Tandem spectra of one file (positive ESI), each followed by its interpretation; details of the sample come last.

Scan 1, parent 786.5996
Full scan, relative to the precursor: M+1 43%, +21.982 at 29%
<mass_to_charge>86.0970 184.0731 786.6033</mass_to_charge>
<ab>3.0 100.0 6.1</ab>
<assignment>"" "C5H15NO4P+" "C44H85NO8P+ (precursor)"</assignment>
-> Composition C44H85NO8P+; not identified further. Likely class: Glycerophospholipids. (p = 1.00). Eluted at 21.5 min. Energy setting: 25.

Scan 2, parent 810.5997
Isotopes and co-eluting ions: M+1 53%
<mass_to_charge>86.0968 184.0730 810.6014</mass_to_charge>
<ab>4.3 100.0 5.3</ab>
<assignment>"C5H12N+" "C5H15NO4P+" "C46H85NO8P+ (precursor)"</assignment>
-> Ion C46H85NO8P+, likely [M+H]+ of C46H84NO8P; structure open. Likely class: Glycerophospholipids. (p = 1.00). Eluted at 21.6 min. Energy setting: 25.

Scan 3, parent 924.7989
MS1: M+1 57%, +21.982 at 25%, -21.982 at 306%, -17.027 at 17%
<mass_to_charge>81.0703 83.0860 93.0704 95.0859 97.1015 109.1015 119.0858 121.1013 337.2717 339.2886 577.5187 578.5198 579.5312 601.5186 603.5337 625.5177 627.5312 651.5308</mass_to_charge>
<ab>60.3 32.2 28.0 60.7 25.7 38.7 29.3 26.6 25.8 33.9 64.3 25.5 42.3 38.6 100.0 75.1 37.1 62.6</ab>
<assignment>"C6H9+" "C6H11+" "C7H9+" "C7H11+" "C7H13+" "C8H13+" "C9H11+" "C9H13+" "" "C21H39O3+" "C37H69O4+" "" "" "C39H69O4+" "C39H71O4+" "C41H69O4+" "" ""</assignment>
-> [M+NH4]+ of TG 56:6, C59H102O6 (rule-based lipid annotation). Only the total of carbons and double bonds is known. Eluted at 21.6 min. Energy setting: 25.

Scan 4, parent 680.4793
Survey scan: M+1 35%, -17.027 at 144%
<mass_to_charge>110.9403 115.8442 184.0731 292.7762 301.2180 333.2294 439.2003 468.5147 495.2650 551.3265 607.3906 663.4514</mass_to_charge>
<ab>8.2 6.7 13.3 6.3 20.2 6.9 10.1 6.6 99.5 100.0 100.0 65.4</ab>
<assignment>"" "" "C5H15NO4P+" "" "" "" "" "" "C30H40O4P+ loss of C12H27N" "" "C38H56O4P+ loss of C4H11N" ""</assignment>
-> Composition C42H67NO4P+; not identified further. This ion alone may not settle the call. (p = 0.97). Eluted at 21.6 min. Energy setting: 25.

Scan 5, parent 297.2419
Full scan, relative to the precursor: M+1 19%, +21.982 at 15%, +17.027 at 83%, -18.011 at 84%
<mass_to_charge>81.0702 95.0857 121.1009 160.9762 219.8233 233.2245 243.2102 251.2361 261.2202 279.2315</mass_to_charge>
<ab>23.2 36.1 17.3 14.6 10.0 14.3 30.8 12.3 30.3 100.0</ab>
<assignment>"C6H9+" "C7H11+" "C9H13+ loss of C9H20O3" "" "" "" "C18H27+ loss of 3 H2O" "" "" "C18H31O2+ loss of H2O"</assignment>
-> Composition C18H33O3+; not identified further. (p = 1.00). Eluted at 21.6 min. Energy setting: 25.

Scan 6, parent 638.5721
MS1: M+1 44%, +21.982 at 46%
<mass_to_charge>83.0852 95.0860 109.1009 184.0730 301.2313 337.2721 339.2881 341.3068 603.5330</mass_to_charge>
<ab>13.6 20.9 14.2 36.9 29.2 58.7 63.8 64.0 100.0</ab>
<assignment>"C6H11+" "C7H11+" "C8H13+" "" "" "" "" "C21H41O3+" ""</assignment>
-> Lipid: DG 36:2 (C39H72O5, [M+NH4]+). Eluted at 21.6 min. Energy setting: 25.

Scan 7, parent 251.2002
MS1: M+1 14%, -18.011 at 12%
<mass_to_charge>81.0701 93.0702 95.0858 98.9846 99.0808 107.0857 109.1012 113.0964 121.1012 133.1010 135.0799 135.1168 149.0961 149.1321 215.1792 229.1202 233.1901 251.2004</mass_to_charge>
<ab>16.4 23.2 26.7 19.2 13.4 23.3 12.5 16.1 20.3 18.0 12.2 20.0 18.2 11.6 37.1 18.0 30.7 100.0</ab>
<assignment>"C6H9+ loss of C10H18O2" "C7H9+ loss of C9H18O2" "C7H11+ loss of C9H16O2" "" "C6H11O+ loss of C10H16O" "C8H11+ loss of C8H16O2" "C8H13+ loss of C8H14O2" "C7H13O+ loss of C9H14O" "C9H13+ loss of C7H14O2" "C10H13+ loss of C6H14O2" "C9H11O+ loss of C7H16O" "C10H15+ loss of C6H12O2" "C10H13O+ loss of C6H14O" "C11H17+ loss of C5H10O2" "C16H23+ loss of 2 H2O" "" "C16H25O+ loss of H2O" "C16H27O2+ (precursor)"</assignment>
-> Composition C16H27O2+; not identified further. (p = 1.00). Eluted at 21.6 min. Energy setting: 25.

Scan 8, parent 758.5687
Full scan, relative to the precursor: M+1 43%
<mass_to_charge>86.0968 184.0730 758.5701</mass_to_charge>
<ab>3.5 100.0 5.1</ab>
<assignment>"" "C5H15NO4P+" "C42H81NO8P+ (precursor)"</assignment>
-> Lipid PC 34:2 (C42H80NO8P, [M+H]+); chains and positions are not fixed. (p = 0.99). Eluted at 21.6 min. Energy setting: 25.

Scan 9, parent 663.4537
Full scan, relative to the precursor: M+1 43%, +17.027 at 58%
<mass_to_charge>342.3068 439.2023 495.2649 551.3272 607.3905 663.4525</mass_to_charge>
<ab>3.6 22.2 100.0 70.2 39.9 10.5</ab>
<assignment>"" "C26H32O4P+" "C30H40O4P+ loss of C12H24" "C34H48O4P+ loss of C8H16" "C38H56O4P+ loss of C4H8" "C42H64O4P+ (precursor)"</assignment>
-> C42H63O4P, seen as [M+H]+. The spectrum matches Tris(2,4-di-tert-butylphenyl)phosphate, CC(C)(C)c1ccc(OP(=O)(Oc2ccc(C(C)(C)C)cc2C(C)(C)C)Oc2ccc(C(C)(C)C)cc2C(C)(C)C)c(C(C)(C)C)c1 (MSI level 2). May be an in-source fragment of scan 4. Eluted at 21.6 min. Energy setting: 25.

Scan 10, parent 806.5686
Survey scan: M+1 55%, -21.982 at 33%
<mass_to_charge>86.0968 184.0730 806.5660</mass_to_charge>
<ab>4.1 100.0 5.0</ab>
<assignment>"C5H12N+" "C5H15NO4P+" "C46H81NO8P+ (precursor)"</assignment>
-> Lipid PC 38:6 (C46H80NO8P, [M+H]+); chains and positions are not fixed. (p = 0.96). Eluted at 21.6 min. Energy setting: 25.

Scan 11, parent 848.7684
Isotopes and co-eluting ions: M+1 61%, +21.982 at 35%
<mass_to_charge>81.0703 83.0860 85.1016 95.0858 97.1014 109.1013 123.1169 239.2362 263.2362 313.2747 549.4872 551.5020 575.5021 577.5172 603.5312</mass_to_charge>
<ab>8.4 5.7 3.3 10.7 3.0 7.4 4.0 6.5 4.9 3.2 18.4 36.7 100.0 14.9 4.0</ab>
<assignment>"C6H9+" "C6H11+" "" "C7H11+" "" "C8H13+" "" "" "" "" "C35H65O4+" "" "C37H67O4+" "" ""</assignment>
-> Lipid: TG 50:2 (C53H98O6, [M+NH4]+). Eluted at 21.6 min. Energy setting: 25.

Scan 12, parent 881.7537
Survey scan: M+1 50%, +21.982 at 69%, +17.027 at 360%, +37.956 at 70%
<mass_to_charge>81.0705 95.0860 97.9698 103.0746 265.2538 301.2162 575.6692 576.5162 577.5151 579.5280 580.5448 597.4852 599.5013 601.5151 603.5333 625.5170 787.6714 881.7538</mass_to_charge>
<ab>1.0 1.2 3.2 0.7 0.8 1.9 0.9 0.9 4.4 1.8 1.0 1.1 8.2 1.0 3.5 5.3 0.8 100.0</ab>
<assignment>"C6H9+" "C7H11+" "" "C5H11O2+" "C18H33O+" "C20H29O2+" "" "" "" "" "" "C37H66NaO4+" "C37H68NaO4+" "" "" "C39H70NaO4+" "" "C55H102NaO6+ (precursor)"</assignment>
-> Ion C55H102NaO6+, likely [M+Na]+ of C55H102O6; structure open. (p = 0.94). Eluted at 21.6 min. Energy setting: 25.

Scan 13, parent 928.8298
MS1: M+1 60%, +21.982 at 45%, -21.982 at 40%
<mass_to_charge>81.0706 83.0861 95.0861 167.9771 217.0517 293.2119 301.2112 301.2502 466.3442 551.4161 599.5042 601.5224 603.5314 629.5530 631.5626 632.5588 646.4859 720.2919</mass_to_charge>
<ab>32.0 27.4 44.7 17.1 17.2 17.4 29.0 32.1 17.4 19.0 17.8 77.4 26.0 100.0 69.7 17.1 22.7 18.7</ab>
<assignment>"C6H9+" "C6H11+" "C7H11+" "" "" "C18H29O3+" "" "" "C31H46O3+•" "" "C39H67O4+" "C39H69O4+" "" "C41H73O4+" "" "" "" ""</assignment>
-> Ion C59H110NO6+, likely [M+NH4]+ of C59H106O6; structure open. (p = 1.00). Eluted at 21.6 min. Energy setting: 25.

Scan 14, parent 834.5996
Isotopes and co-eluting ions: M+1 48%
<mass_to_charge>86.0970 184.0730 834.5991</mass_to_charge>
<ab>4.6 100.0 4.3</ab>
<assignment>"C5H12N+" "C5H15NO4P+" "C48H85NO8P+ (precursor)"</assignment>
-> [M+H]+ of PC 40:6, C48H84NO8P (rule-based lipid annotation). Eluted at 21.7 min. Energy setting: 25.

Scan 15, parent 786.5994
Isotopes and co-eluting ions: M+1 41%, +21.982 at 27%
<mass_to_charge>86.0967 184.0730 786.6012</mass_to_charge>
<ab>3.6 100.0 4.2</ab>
<assignment>"" "C5H15NO4P+" "C44H85NO8P+ (precursor)"</assignment>
-> Composition C44H85NO8P+; not identified further. Likely class: Glycerophospholipids. (p = 1.00). Eluted at 21.7 min. Energy setting: 25.

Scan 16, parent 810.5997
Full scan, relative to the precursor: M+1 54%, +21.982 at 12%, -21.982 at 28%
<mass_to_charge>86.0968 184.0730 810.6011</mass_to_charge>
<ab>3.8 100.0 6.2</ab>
<assignment>"" "C5H15NO4P+" "C46H85NO8P+ (precursor)"</assignment>
-> Ion C46H85NO8P+, likely [M+H]+ of C46H84NO8P; structure open. Likely class: Glycerophospholipids. (p = 1.00). Eluted at 21.7 min. Energy setting: 25.

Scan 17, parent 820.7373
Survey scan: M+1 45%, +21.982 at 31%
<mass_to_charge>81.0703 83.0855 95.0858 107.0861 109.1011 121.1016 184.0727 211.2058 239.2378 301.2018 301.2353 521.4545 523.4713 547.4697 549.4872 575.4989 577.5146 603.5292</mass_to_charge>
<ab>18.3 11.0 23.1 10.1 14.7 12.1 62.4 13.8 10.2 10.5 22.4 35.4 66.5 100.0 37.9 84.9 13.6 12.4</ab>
<assignment>"C6H9+" "C6H11+" "C7H11+" "C8H11+" "C8H13+" "C9H13+" "" "C14H27O+" "C16H31O+" "C16H29O5+" "" "" "C33H63O4+" "" "C35H65O4+" "" "" ""</assignment>
-> triacylglycerol; TG 48:2; C51H94O6; [M+NH4]+. Eluted at 21.7 min. Energy setting: 25.

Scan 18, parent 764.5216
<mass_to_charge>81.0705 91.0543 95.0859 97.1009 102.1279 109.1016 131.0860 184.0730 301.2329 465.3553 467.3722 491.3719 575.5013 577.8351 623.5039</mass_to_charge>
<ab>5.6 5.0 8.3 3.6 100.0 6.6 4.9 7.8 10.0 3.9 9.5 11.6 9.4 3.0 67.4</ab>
<assignment>"C6H9+" "C7H7+" "C7H11+" "" "C6H16N+" "C8H13+" "C10H11+" "C5H15NO4P+" "" "" "C28H51O5+" "" "" "" "C41H67O4+ loss of C2H8NO4P"</assignment>
-> Composition C43H75NO8P+; not identified further. Likely class: Glycerophospholipids. (p = 0.99). Eluted at 21.7 min. Energy setting: 25.

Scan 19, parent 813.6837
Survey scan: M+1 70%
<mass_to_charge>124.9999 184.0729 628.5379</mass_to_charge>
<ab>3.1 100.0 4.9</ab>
<assignment>"" "C5H15NO4P+" ""</assignment>
-> Lipid: SM 42:2;O2 (C47H93N2O6P, [M+H]+). Eluted at 21.7 min. Energy setting: 25.

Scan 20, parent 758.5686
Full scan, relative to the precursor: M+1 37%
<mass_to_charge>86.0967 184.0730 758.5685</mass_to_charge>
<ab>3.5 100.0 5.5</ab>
<assignment>"" "C5H15NO4P+" "C42H81NO8P+ (precursor)"</assignment>
-> Lipid PC 34:2 (C42H80NO8P, [M+H]+); chains and positions are not fixed. (p = 0.99). Eluted at 21.7 min. Energy setting: 25.

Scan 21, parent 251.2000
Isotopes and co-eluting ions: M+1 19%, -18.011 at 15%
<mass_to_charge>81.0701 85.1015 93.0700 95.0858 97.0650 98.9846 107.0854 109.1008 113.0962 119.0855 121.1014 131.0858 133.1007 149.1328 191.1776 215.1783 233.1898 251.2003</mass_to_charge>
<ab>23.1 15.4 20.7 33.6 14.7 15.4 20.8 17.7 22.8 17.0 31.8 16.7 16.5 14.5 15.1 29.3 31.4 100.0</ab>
<assignment>"C6H9+ loss of C10H18O2" "C6H13+ loss of C10H14O2" "C7H9+ loss of C9H18O2" "C7H11+ loss of C9H16O2" "C6H9O+ loss of C10H18O" "" "C8H11+ loss of C8H16O2" "C8H13+ loss of C8H14O2" "C7H13O+ loss of C9H14O" "C9H11+ loss of C7H16O2" "C9H13+ loss of C7H14O2" "C10H11+ loss of C6H16O2" "C10H13+ loss of C6H14O2" "C11H17+ loss of C5H10O2" "" "" "C16H25O+ loss of H2O" "C16H27O2+ (precursor)"</assignment>
-> Composition C16H27O2+; not identified further. (p = 1.00). Eluted at 21.7 min. Energy setting: 25.

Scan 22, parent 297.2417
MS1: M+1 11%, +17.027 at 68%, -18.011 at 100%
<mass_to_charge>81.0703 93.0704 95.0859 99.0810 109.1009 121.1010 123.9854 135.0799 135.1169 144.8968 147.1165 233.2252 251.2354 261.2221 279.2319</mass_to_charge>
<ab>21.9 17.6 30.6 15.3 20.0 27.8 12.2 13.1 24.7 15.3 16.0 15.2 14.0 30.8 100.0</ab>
<assignment>"C6H9+" "C7H9+" "C7H11+" "C6H11O+ loss of C12H22O2" "C8H13+ loss of C10H20O3" "C9H13+ loss of C9H20O3" "" "C9H11O+ loss of C9H22O2" "C10H15+ loss of C8H18O3" "" "C11H15+ loss of C7H18O3" "" "" "C18H29O+ loss of 2 H2O" "C18H31O2+ loss of H2O"</assignment>
-> Composition C18H33O3+; not identified further. (p = 1.00). Eluted at 21.7 min. Energy setting: 25.

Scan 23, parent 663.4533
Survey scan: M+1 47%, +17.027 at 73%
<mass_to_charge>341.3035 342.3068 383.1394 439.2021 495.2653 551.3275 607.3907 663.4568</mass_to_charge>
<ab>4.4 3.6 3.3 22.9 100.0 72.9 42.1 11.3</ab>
<assignment>"" "" "" "" "C30H40O4P+ loss of C12H24" "C34H48O4P+ loss of C8H16" "C38H56O4P+ loss of C4H8" "C42H64O4P+ (precursor)"</assignment>
-> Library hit: Tris(2,4-di-tert-butylphenyl)phosphate; C42H63O4P; [M+H]+; CC(C)(C)c1ccc(OP(=O)(Oc2ccc(C(C)(C)C)cc2C(C)(C)C)Oc2ccc(C(C)(C)C)cc2C(C)(C)C)c(C(C)(C)C)c1. Class: Organic phosphoric acids and derivatives. Eluted at 21.7 min. Energy setting: 25.

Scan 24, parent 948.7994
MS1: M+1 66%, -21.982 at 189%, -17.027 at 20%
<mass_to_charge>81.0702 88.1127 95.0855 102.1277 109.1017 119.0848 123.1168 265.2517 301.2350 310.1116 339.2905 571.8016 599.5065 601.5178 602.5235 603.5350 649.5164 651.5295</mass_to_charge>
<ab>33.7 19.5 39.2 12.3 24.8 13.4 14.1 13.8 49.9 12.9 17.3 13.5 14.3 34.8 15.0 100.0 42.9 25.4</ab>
<assignment>"C6H9+" "" "C7H11+" "" "C8H13+" "C9H11+" "C9H15+" "" "" "" "C21H39O3+" "" "C39H67O4+" "C39H69O4+" "" "C39H71O4+" "" ""</assignment>
-> Ion formula probably C61H106NO6+. Eluted at 21.7 min. Energy setting: 25.

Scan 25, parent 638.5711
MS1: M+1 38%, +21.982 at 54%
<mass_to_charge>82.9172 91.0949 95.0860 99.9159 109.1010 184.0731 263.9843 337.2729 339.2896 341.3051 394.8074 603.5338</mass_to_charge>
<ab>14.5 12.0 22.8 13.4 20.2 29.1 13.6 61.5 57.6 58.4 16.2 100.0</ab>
<assignment>"" "" "C7H11+" "" "C8H13+" "" "" "" "C21H39O3+" "C21H41O3+" "" "C39H71O4+ loss of H2O + NH3"</assignment>
-> Level 3: DG 36:2 | C39H72O5 | [M+NH4]+. Eluted at 21.7 min. Energy setting: 25.

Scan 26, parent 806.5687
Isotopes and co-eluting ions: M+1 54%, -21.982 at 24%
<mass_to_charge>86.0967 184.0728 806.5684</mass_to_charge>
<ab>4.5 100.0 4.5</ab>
<assignment>"C5H12N+" "C5H15NO4P+" "C46H81NO8P+ (precursor)"</assignment>
-> Lipid PC 38:6 (C46H80NO8P, [M+H]+); chains and positions are not fixed. (p = 0.97). Eluted at 21.7 min. Energy setting: 25.

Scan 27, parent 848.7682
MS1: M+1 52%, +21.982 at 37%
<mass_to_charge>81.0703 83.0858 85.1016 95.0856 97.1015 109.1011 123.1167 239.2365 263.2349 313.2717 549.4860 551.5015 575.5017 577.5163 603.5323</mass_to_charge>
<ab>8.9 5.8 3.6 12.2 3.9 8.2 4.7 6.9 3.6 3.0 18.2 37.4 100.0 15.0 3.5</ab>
<assignment>"C6H9+" "C6H11+" "" "C7H11+" "" "C8H13+" "C9H15+" "C16H31O+" "" "" "" "" "" "" ""</assignment>
-> Level 3: TG 50:2 | C53H98O6 | [M+NH4]+. Eluted at 21.7 min. Energy setting: 25.

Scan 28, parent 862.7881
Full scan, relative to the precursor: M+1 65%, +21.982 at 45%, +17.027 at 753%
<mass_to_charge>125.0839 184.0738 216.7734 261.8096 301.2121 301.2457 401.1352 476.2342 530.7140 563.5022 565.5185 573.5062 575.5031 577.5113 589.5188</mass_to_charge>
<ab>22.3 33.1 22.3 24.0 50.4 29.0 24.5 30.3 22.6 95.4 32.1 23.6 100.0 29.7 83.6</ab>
<assignment>"" "C9H12O4+•" "" "" "" "" "" "" "" "C36H67O4+" "C36H69O4+" "" "C37H67O4+" "" "C38H69O4+"</assignment>
-> The ion is best explained as C54H104NO6+. Eluted at 21.8 min. Energy setting: 25.

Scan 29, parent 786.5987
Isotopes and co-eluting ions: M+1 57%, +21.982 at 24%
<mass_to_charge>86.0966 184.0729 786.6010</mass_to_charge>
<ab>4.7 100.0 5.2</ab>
<assignment>"C5H12N+" "C5H15NO4P+" "C44H85NO8P+ (precursor)"</assignment>
-> Composition C44H85NO8P+; not identified further. (p = 1.00). Eluted at 21.8 min. Energy setting: 25.

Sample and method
Mass spectrometer: Thermo Q Exactive Plus Orbitrap
Study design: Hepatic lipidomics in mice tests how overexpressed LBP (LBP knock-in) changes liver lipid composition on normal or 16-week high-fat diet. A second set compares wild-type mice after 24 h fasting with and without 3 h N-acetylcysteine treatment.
Run type: pooled QC
Method: positive mode, reversed phase C18
Run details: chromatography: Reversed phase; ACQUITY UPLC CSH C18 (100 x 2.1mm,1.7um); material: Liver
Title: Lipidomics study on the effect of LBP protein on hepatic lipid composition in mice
